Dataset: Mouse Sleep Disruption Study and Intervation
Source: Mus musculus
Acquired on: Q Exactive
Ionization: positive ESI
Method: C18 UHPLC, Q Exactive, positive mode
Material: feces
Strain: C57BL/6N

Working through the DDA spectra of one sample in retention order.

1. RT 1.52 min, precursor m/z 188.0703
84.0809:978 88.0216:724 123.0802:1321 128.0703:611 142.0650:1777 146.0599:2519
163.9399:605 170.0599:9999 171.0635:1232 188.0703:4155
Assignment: Composition C11H10NO2+; not identified further.
Annotated peaks: 188.0703 = C11H10NO2+ precursor; 170.0599 = C11H8NO+; 146.0599 = C9H8NO+; 142.0650 = C10H8N+

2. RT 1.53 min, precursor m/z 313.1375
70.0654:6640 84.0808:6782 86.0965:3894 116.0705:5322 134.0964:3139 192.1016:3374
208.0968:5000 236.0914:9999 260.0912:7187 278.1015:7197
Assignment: Composition C14H21N2O6+; not identified further.
Annotated peaks: 278.1015 = C14H16NO5+; 260.0912 = C14H14NO4+; 236.0914 = C12H14NO4+; 208.0968 = C11H14NO3+; 192.1016 = C11H14NO2+; 134.0964 = C9H12N+; 116.0705 = C5H10NO2+; 86.0965 = C5H12N+; 84.0808 = C5H10N+; 70.0654 = C4H8N+

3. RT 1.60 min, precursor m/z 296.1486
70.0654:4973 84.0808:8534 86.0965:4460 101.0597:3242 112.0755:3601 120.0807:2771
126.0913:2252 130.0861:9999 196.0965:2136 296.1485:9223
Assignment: Composition C15H22NO5+; not identified further.
Annotated peaks: 296.1485 = C15H22NO5+ precursor; 196.0965 = C10H14NO3+; 126.0913 = C7H12NO+; 120.0807 = C8H10N+; 112.0755 = C6H10NO+; 101.0597 = C5H9O2+; 86.0965 = C5H12N+; 84.0808 = C5H10N+; 70.0654 = C4H8N+

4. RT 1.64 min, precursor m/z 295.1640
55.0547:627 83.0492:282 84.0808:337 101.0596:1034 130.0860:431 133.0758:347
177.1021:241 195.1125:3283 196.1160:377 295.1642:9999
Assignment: Composition C15H23N2O4+; not identified further.
Annotated peaks: 295.1642 = C15H23N2O4+ precursor; 195.1125 = C10H15N2O2+; 177.1021 = C10H13N2O+; 133.0758 = C8H9N2+; 101.0596 = C5H9O2+; 84.0808 = C5H10N+; 83.0492 = C5H7O+; 55.0547 = C4H7+

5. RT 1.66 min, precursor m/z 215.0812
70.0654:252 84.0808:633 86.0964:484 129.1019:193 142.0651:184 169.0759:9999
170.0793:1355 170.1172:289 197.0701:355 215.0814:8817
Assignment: Composition C12H11N2O2+; not identified further.
Annotated peaks: 215.0814 = C12H11N2O2+ precursor; 169.0759 = C11H9N2+

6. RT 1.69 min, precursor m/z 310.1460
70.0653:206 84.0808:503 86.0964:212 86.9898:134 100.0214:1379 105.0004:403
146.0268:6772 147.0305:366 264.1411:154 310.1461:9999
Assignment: Formula C16H23NO3S ([M+H]+), rings plus double bonds: 6. No structure assigned.
Annotated peaks: 310.1461 = C16H24NO3S+ precursor; 146.0268 = C5H8NO2S+; 105.0004 = C3H5O2S+; 100.0214 = C4H6NS+; 84.0808 = C5H10N+

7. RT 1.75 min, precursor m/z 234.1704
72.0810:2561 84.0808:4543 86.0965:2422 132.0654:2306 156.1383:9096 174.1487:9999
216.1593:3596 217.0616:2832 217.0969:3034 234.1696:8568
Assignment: Ion C11H24NO4+, likely [M+H]+ of C11H23NO4; structure open.
Annotated peaks: 234.1696 = C11H24NO4+ precursor; 216.1593 = C11H22NO3+; 174.1487 = C9H20NO2+; 156.1383 = C9H18NO+; 132.0654 = C5H10NO3+; 86.0965 = C5H12N+; 84.0808 = C5H10N+; 72.0810 = C4H10N+
Ranked candidates for C11H23NO4 [M+H]+: CCCCCC(O)C(CC(=O)O)NCCO (in silico) 0.11; none of these 0.89

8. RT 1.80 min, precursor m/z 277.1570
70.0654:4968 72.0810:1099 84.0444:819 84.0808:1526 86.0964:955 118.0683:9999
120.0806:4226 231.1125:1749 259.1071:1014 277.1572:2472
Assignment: Ion C12H25N2O3S+, likely [M+H]+ of C12H24N2O3S; structure open.
Annotated peaks: 277.1572 = C12H25N2O3S+ precursor; 120.0806 = C8H10N+; 118.0683 = C5H12NS+; 86.0964 = C5H12N+; 84.0808 = C5H10N+; 84.0444 = C4H6NO+; 72.0810 = C4H10N+; 70.0654 = C4H8N+
Ranked candidates for C12H24N2O3S [M+H]+: CCC(C)C(NC(=O)C(CCSC)NC)C(=O)O (in silico) 0.15; CNC(CCSC)C(=O)NC(CC(C)C)C(=O)O (in silico) 0.04; none of these 0.81

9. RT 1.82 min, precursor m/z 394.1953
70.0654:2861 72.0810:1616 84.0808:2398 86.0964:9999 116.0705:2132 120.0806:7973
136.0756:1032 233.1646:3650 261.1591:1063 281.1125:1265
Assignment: Ion C19H28N3O6+, likely [M+H]+ of C19H27N3O6; structure open.
Annotated peaks: 281.1125 = C13H17N2O5+; 261.1591 = C15H21N2O2+; 233.1646 = C14H21N2O+; 136.0756 = C8H10NO+; 120.0806 = C8H10N+; 116.0705 = C5H10NO2+; 86.0964 = C5H12N+; 84.0808 = C5H10N+; 72.0810 = C4H10N+; 70.0654 = C4H8N+
Ranked candidates for C19H27N3O6 [M+H]+: Ile-Phe-Asp, CCC(C)C(N)C(=O)NC(Cc1ccccc1)C(=O)NC(CC(=O)O)C(=O)O 0.51; Leu-Phe-Asp, CC(C)CC(N)C(=O)NC(Cc1ccccc1)C(=O)NC(CC(=O)O)C(=O)O 0.09; none of these 0.40

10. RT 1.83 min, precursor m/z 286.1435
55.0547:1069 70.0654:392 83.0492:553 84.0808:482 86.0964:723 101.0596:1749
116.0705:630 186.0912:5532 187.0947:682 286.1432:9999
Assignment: Composition C17H20NO3+; not identified further.
Annotated peaks: 286.1432 = C17H20NO3+ precursor; 186.0912 = C12H12NO+; 116.0705 = C5H10NO2+; 101.0596 = C5H9O2+; 86.0964 = C5H12N+; 84.0808 = C5H10N+; 83.0492 = C5H7O+; 70.0654 = C4H8N+; 55.0547 = C4H7+

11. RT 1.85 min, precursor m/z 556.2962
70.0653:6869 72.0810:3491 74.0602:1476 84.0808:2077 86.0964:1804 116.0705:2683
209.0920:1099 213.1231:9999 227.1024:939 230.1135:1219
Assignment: Ion C25H42N5O9+, likely [M+H]+ of C25H41N5O9; structure open.
Annotated peaks: 230.1135 = C9H16N3O4+; 227.1024 = C10H15N2O4+; 213.1231 = C10H17N2O3+; 209.0920 = C10H13N2O3+; 116.0705 = C5H10NO2+; 86.0964 = C5H12N+; 84.0808 = C5H10N+; 74.0602 = C3H8NO+; 72.0810 = C4H10N+; 70.0653 = C4H8N+
Ranked candidates for C25H41N5O9 [M+H]+: CC(=O)NC(C(=O)NC(C(=O)NC(C(=O)N1CCCC1C(=O)N1CCCC1C(=O)O)C(C)C)C(C)O)C(C)O (in silico) 0.20; none of these 0.80

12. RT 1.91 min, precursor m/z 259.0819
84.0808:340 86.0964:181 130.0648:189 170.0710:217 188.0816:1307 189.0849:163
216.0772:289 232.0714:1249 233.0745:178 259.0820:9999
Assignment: Ion C12H11N4O3+, likely [M+H]+ of C12H10N4O3; structure open. Likely class: Pteridines and derivatives.
Annotated peaks: 259.0820 = C12H11N4O3+ precursor; 232.0714 = C11H10N3O3+; 216.0772 = C11H10N3O2+; 188.0816 = C10H10N3O+; 170.0710 = C10H8N3+; 130.0648 = C9H8N+
Ranked candidates for C12H10N4O3 [M+H]+: 8-methoxy-7-methyl-1H-benzo[g]pteridine-2,4-dione, COc1cc2nc3[nH]c(=O)[nH]c(=O)c3nc2cc1C 0.09; 11-hydroxylumichrome, Cc1cc2nc3[nH]c(=O)[nH]c(=O)c3nc2cc1CO 0.07; none of these 0.84

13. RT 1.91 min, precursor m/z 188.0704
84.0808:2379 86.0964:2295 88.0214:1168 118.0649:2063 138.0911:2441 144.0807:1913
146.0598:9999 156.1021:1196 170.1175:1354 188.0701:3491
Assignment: Composition C11H10NO2+; not identified further.
Annotated peaks: 188.0701 = C11H10NO2+ precursor; 146.0598 = C9H8NO+; 144.0807 = C10H10N+; 118.0649 = C8H8N+

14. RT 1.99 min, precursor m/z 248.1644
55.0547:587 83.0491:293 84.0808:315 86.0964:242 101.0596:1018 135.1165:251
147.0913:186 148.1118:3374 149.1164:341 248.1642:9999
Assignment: Composition C15H22NO2+; not identified further.
Annotated peaks: 248.1642 = C15H22NO2+ precursor; 148.1118 = C10H14N+; 135.1165 = C10H15+; 101.0596 = C5H9O2+; 86.0964 = C5H12N+; 84.0808 = C5H10N+; 83.0491 = C5H7O+; 55.0547 = C4H7+

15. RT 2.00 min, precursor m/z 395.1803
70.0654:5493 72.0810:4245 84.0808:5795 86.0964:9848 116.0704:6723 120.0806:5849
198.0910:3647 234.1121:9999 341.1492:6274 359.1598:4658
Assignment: Ion C19H27N2O7+, likely [M+H]+ of C19H26N2O7; structure open.
Annotated peaks: 359.1598 = C19H23N2O5+; 341.1492 = C19H21N2O4+; 234.1121 = C13H16NO3+; 198.0910 = C13H12NO+; 120.0806 = C8H10N+; 116.0704 = C5H10NO2+; 86.0964 = C5H12N+; 84.0808 = C5H10N+; 72.0810 = C4H10N+; 70.0654 = C4H8N+

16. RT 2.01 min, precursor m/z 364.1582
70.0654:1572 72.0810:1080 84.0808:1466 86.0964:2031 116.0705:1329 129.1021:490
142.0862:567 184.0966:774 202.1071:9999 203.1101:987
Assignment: Composition C15H26NO9+; not identified further.
Annotated peaks: 202.1071 = C9H16NO4+; 184.0966 = C9H14NO3+; 142.0862 = C7H12NO2+; 116.0705 = C5H10NO2+; 86.0964 = C5H12N+; 84.0808 = C5H10N+; 72.0810 = C4H10N+; 70.0654 = C4H8N+
Ranked candidates for C15H27NO10 [M+H-H2O]+: CC(C)(COC1OC(CO)C(O)C(O)C1O)C(O)C(=O)NCCC(=O)O 0.11; none of these 0.89

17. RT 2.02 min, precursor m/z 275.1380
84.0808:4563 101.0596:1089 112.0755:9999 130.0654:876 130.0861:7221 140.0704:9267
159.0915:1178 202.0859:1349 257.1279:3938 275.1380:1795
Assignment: Ion C15H19N2O3+, likely [M+H]+ of C15H18N2O3; structure open.
Annotated peaks: 275.1380 = C15H19N2O3+ precursor; 257.1279 = C15H17N2O2+; 202.0859 = C12H12NO2+; 159.0915 = C10H11N2+; 140.0704 = C7H10NO2+; 130.0654 = C9H8N+; 112.0755 = C6H10NO+; 101.0596 = C5H9O2+; 84.0808 = C5H10N+
Ranked candidates for C15H18N2O3 [M+H]+: O=C(O)CCCCNCC(=O)c1c[nH]c2ccccc12 (in silico) 0.10; none of these 0.90

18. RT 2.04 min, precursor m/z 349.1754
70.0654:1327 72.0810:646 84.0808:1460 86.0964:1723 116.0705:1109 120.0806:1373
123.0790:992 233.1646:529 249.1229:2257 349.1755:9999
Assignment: Composition C18H25N2O5+; not identified further.
Annotated peaks: 349.1755 = C18H25N2O5+ precursor; 249.1229 = C13H17N2O3+; 233.1646 = C14H21N2O+; 120.0806 = C8H10N+; 116.0705 = C5H10NO2+; 86.0964 = C5H12N+; 84.0808 = C5H10N+; 72.0810 = C4H10N+; 70.0654 = C4H8N+

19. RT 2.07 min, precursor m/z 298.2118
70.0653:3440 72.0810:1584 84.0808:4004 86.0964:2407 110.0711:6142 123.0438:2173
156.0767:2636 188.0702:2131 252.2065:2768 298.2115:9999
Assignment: Ion C15H28N3O3+, likely [M+H]+ of C15H27N3O3; structure open.
Annotated peaks: 298.2115 = C15H28N3O3+ precursor; 252.2065 = C14H26N3O+; 156.0767 = C6H10N3O2+; 123.0438 = C7H7O2+; 110.0711 = C5H8N3+; 86.0964 = C5H12N+; 84.0808 = C5H10N+; 72.0810 = C4H10N+; 70.0653 = C4H8N+

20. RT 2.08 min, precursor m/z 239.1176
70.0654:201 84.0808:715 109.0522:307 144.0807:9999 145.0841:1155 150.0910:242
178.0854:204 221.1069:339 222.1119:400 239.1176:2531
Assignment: Ion formula probably C15H15N2O+.
Annotated peaks: 239.1176 = C15H15N2O+ precursor; 144.0807 = C10H10N+; 84.0808 = C5H10N+
Ranked candidates for C15H14N2O [M+H]+: O=c1ccccn1CCc1c[nH]c2ccccc12 (in silico) 0.11; 1-[2-(1H-indol-3-yl)ethyl]pyrrole-2-carbaldehyde, O=Cc1cccn1CCc1c[nH]c2ccccc12 0.05; none of these 0.84
